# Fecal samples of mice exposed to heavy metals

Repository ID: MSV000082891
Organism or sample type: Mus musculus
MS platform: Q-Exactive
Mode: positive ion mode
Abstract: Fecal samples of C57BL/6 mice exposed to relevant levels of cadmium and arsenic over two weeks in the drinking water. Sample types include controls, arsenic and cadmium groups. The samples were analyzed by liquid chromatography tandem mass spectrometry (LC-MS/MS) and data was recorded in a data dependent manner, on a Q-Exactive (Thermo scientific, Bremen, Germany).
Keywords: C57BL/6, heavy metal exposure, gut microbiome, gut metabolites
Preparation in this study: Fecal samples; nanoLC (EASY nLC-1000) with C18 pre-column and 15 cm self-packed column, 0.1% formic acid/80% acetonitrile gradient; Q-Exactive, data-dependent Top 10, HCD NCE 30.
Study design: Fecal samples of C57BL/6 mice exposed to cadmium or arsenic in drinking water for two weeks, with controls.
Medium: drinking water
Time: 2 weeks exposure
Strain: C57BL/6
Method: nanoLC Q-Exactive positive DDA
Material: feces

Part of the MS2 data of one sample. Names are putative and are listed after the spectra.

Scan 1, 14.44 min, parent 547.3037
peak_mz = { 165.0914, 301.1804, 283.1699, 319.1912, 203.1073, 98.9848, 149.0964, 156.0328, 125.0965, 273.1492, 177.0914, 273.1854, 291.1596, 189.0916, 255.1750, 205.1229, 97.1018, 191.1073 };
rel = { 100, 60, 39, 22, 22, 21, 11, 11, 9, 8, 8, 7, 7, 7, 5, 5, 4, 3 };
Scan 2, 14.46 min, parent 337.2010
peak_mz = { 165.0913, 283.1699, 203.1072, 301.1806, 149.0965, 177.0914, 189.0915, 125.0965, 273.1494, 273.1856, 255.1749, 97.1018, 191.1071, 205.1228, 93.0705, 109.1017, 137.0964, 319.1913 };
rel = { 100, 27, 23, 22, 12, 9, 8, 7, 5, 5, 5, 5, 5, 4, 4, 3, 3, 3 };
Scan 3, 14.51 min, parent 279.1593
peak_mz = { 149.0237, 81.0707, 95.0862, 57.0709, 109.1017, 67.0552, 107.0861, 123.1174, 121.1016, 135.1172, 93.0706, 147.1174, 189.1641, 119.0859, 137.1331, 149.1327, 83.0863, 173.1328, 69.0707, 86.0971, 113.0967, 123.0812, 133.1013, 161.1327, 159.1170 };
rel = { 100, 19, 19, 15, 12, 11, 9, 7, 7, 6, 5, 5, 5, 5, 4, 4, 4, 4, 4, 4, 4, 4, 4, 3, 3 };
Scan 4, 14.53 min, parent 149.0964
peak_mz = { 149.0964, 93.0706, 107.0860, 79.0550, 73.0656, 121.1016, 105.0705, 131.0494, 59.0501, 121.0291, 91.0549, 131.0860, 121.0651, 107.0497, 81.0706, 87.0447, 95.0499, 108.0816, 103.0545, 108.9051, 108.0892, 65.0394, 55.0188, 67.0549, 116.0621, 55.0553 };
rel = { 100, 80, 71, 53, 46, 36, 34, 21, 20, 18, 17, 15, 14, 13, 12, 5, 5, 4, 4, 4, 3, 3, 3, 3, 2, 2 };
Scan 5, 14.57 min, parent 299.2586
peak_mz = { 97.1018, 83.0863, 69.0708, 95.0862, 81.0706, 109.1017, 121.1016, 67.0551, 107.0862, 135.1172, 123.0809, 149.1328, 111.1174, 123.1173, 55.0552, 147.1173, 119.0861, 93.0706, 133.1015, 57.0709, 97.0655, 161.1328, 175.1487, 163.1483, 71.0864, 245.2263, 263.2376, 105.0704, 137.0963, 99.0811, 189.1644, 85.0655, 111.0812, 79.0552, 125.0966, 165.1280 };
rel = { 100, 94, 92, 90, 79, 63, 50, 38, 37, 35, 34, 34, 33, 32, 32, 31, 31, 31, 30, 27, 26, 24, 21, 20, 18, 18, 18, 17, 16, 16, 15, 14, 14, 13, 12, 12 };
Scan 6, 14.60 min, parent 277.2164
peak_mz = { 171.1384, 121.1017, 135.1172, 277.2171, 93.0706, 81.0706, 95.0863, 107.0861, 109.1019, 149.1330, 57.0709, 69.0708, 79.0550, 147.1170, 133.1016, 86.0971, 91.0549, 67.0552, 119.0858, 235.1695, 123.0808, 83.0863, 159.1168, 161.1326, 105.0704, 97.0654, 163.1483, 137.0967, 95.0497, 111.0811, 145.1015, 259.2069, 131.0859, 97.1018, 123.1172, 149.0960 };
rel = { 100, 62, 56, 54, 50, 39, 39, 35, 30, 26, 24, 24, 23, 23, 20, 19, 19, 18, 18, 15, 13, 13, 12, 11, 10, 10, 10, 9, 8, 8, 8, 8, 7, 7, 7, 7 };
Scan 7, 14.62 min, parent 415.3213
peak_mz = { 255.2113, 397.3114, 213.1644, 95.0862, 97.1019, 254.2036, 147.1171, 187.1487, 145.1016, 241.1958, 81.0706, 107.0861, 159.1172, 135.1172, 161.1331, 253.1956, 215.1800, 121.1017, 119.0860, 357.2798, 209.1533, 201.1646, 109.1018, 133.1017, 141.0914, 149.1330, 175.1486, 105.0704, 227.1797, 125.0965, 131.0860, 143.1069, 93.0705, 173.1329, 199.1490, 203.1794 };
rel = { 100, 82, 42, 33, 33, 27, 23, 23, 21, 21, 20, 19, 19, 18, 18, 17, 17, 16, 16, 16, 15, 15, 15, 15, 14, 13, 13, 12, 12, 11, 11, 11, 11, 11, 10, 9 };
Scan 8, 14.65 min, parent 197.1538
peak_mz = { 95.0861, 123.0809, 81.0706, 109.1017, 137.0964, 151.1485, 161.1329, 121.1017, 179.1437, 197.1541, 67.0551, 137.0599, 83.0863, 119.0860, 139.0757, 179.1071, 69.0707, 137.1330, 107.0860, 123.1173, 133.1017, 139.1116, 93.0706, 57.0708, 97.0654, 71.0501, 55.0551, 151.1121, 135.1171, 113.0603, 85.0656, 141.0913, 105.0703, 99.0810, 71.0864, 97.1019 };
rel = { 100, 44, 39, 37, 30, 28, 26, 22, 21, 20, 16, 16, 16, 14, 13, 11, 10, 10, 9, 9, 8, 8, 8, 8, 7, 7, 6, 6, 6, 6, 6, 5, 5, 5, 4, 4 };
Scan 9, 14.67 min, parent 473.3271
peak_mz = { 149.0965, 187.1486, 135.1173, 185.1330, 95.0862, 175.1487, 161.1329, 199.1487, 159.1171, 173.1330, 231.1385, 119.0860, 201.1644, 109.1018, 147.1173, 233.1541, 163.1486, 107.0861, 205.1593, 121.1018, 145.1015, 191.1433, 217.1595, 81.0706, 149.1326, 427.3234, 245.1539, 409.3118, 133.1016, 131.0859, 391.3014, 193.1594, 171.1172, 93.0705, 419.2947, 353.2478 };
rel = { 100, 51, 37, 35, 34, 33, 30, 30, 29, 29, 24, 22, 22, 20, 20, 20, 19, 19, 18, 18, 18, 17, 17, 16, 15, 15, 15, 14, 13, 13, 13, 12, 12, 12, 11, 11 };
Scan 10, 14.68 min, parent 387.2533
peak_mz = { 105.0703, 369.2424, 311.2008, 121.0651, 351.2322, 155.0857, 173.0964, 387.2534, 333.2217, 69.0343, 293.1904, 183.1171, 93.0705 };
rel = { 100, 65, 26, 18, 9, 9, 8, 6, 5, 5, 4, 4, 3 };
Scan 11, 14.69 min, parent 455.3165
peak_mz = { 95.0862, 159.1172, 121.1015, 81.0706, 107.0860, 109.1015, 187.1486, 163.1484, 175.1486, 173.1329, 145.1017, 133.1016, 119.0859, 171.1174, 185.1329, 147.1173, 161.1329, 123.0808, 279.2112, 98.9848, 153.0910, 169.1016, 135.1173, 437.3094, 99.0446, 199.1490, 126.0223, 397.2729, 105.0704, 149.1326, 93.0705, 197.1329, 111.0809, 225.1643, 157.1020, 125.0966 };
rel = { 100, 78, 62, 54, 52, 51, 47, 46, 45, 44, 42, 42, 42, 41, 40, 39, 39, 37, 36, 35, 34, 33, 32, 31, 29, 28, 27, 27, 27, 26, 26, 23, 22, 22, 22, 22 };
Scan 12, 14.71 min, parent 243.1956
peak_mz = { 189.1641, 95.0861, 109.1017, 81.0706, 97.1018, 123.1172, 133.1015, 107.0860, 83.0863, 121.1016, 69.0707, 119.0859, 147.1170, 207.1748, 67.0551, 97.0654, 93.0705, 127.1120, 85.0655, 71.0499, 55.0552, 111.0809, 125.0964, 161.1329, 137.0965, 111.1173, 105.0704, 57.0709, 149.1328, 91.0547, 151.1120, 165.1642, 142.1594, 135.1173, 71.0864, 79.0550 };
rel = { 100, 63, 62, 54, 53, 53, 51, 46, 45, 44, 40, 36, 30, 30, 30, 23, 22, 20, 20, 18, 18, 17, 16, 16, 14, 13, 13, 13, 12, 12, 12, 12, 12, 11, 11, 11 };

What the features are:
1 (547.3037): Unassigned.
2 (337.2010): Composition C19H29O5+; not identified further. Estimated probability 0.99.
Peak assignments: 93.0705 C7H9+; 97.1018 C7H13+; 125.0965 C8H13O+; 149.0965 C10H13O+; 165.0913 C10H13O2+; 177.0914 C11H13O2+; 189.0915 C12H13O2+; 191.1071 C12H15O2+; 203.1072 C13H15O2+; 205.1228 C13H17O2+; 255.1749 C18H23O+; 273.1494 C17H21O3+; 273.1856 C18H25O2+; 283.1699 C19H23O2+; 301.1806 C19H25O3+
3 (279.1593): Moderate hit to Dibutyl phthalate, CCCCOC(=O)c1ccccc1C(=O)OCCCC; C16H22O4 as [M+H]+. The formula is firmer than the structure.
Peak assignments: 67.0552 C5H7+; 69.0707 C5H9+; 81.0707 C6H9+; 93.0706 C7H9+; 95.0862 C7H11+; 109.1017 C8H13+; 119.0859 C9H11+; 121.1016 C9H13+; 123.0812 C8H11O+; 123.1174 C9H15+; 133.1013 C10H13+; 135.1172 C10H15+; 137.1331 C10H17+; 149.0237 C8H5O3+; 161.1327 C12H17+
4 (149.0964): Composition C10H13O+; not identified further. Estimated probability 1.00.
Peak assignments: 59.0501 C3H7O+; 73.0656 C4H9O+; 79.0550 C6H7+; 81.0706 C6H9+; 91.0549 C7H7+; 93.0706 C7H9+; 95.0499 C6H7O+; 103.0545 C8H7+; 105.0705 C8H9+; 107.0497 C7H7O+; 107.0860 C8H11+; 121.0651 C8H9O+; 121.1016 C9H13+; 131.0860 C10H11+; 149.0964 C10H13O+ precursor
5 (299.2586): Composition C18H35O3+; not identified further.
Peak assignments: 55.0552 C4H7+; 57.0709 C4H9+; 67.0551 C5H7+; 69.0708 C5H9+; 71.0864 C5H11+; 79.0552 C6H7+; 81.0706 C6H9+; 83.0863 C6H11+; 85.0655 C5H9O+; 93.0706 C7H9+; 95.0862 C7H11+; 97.0655 C6H9O+; 97.1018 C7H13+; 99.0811 C6H11O+; 105.0704 C8H9+; 107.0862 C8H11+; 109.1017 C8H13+; 111.0812 C7H11O+; 111.1174 C8H15+; 119.0861 C9H11+; 121.1016 C9H13+; 123.0809 C8H11O+; 123.1173 C9H15+; 125.0966 C8H13O+; 133.1015 C10H13+; 135.1172 C10H15+; 137.0963 C9H13O+; 147.1173 C11H15+; 149.1328 C11H17+; 161.1328 C12H17+; 163.1483 C12H19+; 245.2263 C18H29+; 263.2376 C18H31O+
6 (277.2164): Precursor ion composition C18H29O2+; no structure assigned.
Peak assignments: 57.0709 C4H9+; 67.0552 C5H7+; 69.0708 C5H9+; 79.0550 C6H7+; 81.0706 C6H9+; 83.0863 C6H11+; 91.0549 C7H7+; 93.0706 C7H9+; 95.0497 C6H7O+; 95.0863 C7H11+; 97.0654 C6H9O+; 97.1018 C7H13+; 105.0704 C8H9+; 107.0861 C8H11+; 109.1019 C8H13+; 111.0811 C7H11O+; 119.0858 C9H11+; 121.1017 C9H13+; 123.0808 C8H11O+; 123.1172 C9H15+; 131.0859 C10H11+; 133.1016 C10H13+; 135.1172 C10H15+; 137.0967 C9H13O+; 145.1015 C11H13+; 147.1170 C11H15+; 149.0960 C10H13O+; 149.1330 C11H17+; 159.1168 C12H15+; 161.1326 C12H17+; 163.1483 C12H19+; 171.1384 C10H19O2+; 235.1695 C15H23O2+; 259.2069 C18H27O+; 277.2171 C18H29O2+ precursor
7 (415.3213): Composition C27H43O3+; not identified further. Likely class: Steroids and steroid derivatives. Estimated probability 1.00.
Peak assignments: 81.0706 C6H9+; 93.0705 C7H9+; 95.0862 C7H11+; 97.1019 C7H13+; 105.0704 C8H9+; 107.0861 C8H11+; 109.1018 C8H13+; 119.0860 C9H11+; 121.1017 C9H13+; 125.0965 C8H13O+; 131.0860 C10H11+; 133.1017 C10H13+; 135.1172 C10H15+; 141.0914 C8H13O2+; 143.1069 C8H15O2+; 145.1016 C11H13+; 147.1171 C11H15+; 149.1330 C11H17+; 159.1172 C12H15+; 161.1331 C12H17+; 173.1329 C13H17+; 175.1486 C13H19+; 187.1487 C14H19+; 199.1490 C15H19+; 201.1646 C15H21+; 203.1794 C15H23+; 213.1644 C16H21+; 215.1800 C16H23+; 227.1797 C17H23+; 241.1958 C18H25+; 253.1956 C19H25+; 254.2036 C19H26+•; 255.2113 C19H27+; 357.2798 C24H37O2+; 397.3114 C27H41O2+
8 (197.1538): Composition C12H21O2+; not identified further.
Peak assignments: 55.0551 C4H7+; 57.0708 C4H9+; 67.0551 C5H7+; 69.0707 C5H9+; 71.0501 C4H7O+; 71.0864 C5H11+; 81.0706 C6H9+; 83.0863 C6H11+; 85.0656 C5H9O+; 93.0706 C7H9+; 95.0861 C7H11+; 97.0654 C6H9O+; 97.1019 C7H13+; 99.0810 C6H11O+; 105.0703 C8H9+; 107.0860 C8H11+; 109.1017 C8H13+; 113.0603 C6H9O2+; 119.0860 C9H11+; 121.1017 C9H13+; 123.0809 C8H11O+; 123.1173 C9H15+; 133.1017 C10H13+; 135.1171 C10H15+; 137.0964 C9H13O+; 137.1330 C10H17+; 139.0757 C8H11O2+; 139.1116 C9H15O+; 141.0913 C8H13O2+; 151.1121 C10H15O+; 151.1485 C11H19+; 161.1329 C12H17+; 179.1437 C12H19O+; 197.1541 C12H21O2+ precursor
9 (473.3271): Level 3: related to the [M+H]+ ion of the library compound, C=C(C)C1CCC2(C(=O)O)CCC3(C)C(CCC4C5(C)CCC(=O)C(C)(C)C5C(O)CC43C)C12, with +O -CH2 (+1.9793 Da). Formula C29H44O5, [M+H]+. The scaffold is a hypothesis.
Peak assignments: 81.0706 C6H9+; 93.0705 C7H9+; 95.0862 C7H11+; 107.0861 C8H11+; 109.1018 C8H13+; 119.0860 C9H11+; 121.1018 C9H13+; 131.0859 C10H11+; 133.1016 C10H13+; 135.1173 C10H15+; 145.1015 C11H13+; 147.1173 C11H15+; 149.0965 C10H13O+; 149.1326 C11H17+; 159.1171 C12H15+; 161.1329 C12H17+; 163.1486 C12H19+; 171.1172 C13H15+; 173.1330 C13H17+; 175.1487 C13H19+; 185.1330 C14H17+; 187.1486 C14H19+; 191.1433 C13H19O+; 193.1594 C13H21O+; 199.1487 C15H19+; 201.1644 C15H21+; 205.1593 C14H21O+; 217.1595 C15H21O+; 233.1541 C15H21O2+; 391.3014 C28H39O+; 409.3118 C28H41O2+
10 (387.2533): Composition C24H35O4+; not identified further. Likely class: Steroids and steroid derivatives.
Peak assignments: 69.0343 C4H5O+; 105.0703 C8H9+; 121.0651 C8H9O+; 155.0857 C12H11+; 173.0964 C12H13O+; 293.1904 C21H25O+; 311.2008 C21H27O2+; 333.2217 C24H29O+; 351.2322 C24H31O2+; 369.2424 C24H33O3+; 387.2534 C24H35O4+ precursor
11 (455.3165): Composition C29H43O4+; not identified further.
Peak assignments: 81.0706 C6H9+; 93.0705 C7H9+; 95.0862 C7H11+; 99.0446 C5H7O2+; 105.0704 C8H9+; 107.0860 C8H11+; 109.1015 C8H13+; 111.0809 C7H11O+; 119.0859 C9H11+; 121.1015 C9H13+; 123.0808 C8H11O+; 125.0966 C8H13O+; 133.1016 C10H13+; 135.1173 C10H15+; 145.1017 C11H13+; 147.1173 C11H15+; 149.1326 C11H17+; 153.0910 C9H13O2+; 157.1020 C12H13+; 159.1172 C12H15+; 161.1329 C12H17+; 163.1484 C12H19+; 169.1016 C13H13+; 171.1174 C13H15+; 173.1329 C13H17+; 175.1486 C13H19+; 185.1329 C14H17+; 187.1486 C14H19+; 197.1329 C15H17+; 199.1490 C15H19+; 225.1643 C17H21+; 279.2112 C21H27+
12 (243.1956): Composition C14H27O3+; not identified further.
Peak assignments: 55.0552 C4H7+; 57.0709 C4H9+; 67.0551 C5H7+; 69.0707 C5H9+; 71.0499 C4H7O+; 71.0864 C5H11+; 79.0550 C6H7+; 81.0706 C6H9+; 83.0863 C6H11+; 85.0655 C5H9O+; 91.0547 C7H7+; 93.0705 C7H9+; 95.0861 C7H11+; 97.0654 C6H9O+; 97.1018 C7H13+; 105.0704 C8H9+; 107.0860 C8H11+; 109.1017 C8H13+; 111.0809 C7H11O+; 111.1173 C8H15+; 119.0859 C9H11+; 121.1016 C9H13+; 123.1172 C9H15+; 125.0964 C8H13O+; 127.1120 C8H15O+; 133.1015 C10H13+; 147.1170 C11H15+; 149.1328 C11H17+; 161.1329 C12H17+; 165.1642 C12H21+; 189.1641 C14H21+; 207.1748 C14H23O+
